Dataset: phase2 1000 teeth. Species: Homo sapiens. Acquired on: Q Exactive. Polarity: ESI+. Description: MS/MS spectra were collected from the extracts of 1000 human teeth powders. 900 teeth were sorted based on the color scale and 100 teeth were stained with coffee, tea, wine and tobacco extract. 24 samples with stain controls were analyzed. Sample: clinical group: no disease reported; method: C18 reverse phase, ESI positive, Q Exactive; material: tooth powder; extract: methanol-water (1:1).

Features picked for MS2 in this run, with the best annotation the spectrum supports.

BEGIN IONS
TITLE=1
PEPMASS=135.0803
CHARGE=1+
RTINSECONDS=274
135.0806 121 C9H11O+ precursor
109.0649 43 C7H9O+ (loss of C2H2)
107.0857 999 C8H11+ (loss of CO)
105.0701 105 C8H9+ (loss of CH2O)
91.0544 96 C7H7+ (loss of C2H4O)
79.0545 33
END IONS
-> Composition C9H11O+; not identified further. (p = 1.00)

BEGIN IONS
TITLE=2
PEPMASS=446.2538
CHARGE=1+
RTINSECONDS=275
281.1384 42 C15H21O5+
135.0806 324 C9H11O+
133.0649 110 C9H9O+
129.0548 36
119.0857 999 C9H11+
107.0856 86 C8H11+
END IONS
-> Composition C25H36NO6+; not identified further. (p = 1.00)

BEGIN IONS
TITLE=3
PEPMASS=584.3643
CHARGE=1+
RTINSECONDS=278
405.2857 81 C21H41O7+
387.2756 637 C21H39O6+
369.2637 981
243.2321 155 C15H31O2+
225.2218 680 C15H29O+
216.1229 185 C10H18NO4+
202.1070 84 C9H16NO4+
145.0499 861 C6H9O4+
127.0391 476 C6H7O3+
123.1172 309 C9H15+
111.1171 91 C8H15+
109.1014 176 C8H13+
109.0285 999 C6H5O2+
102.0916 560
97.0289 333 C5H5O2+
95.0858 327 C7H11+
85.1015 179 C6H13+
85.0287 717 C4H5O2+
84.0809 86
83.0856 93 C6H11+
81.0701 276 C6H9+
81.0339 608 C5H5O+
END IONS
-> Composition C27H54NO12+; not identified further. (p = 1.00)
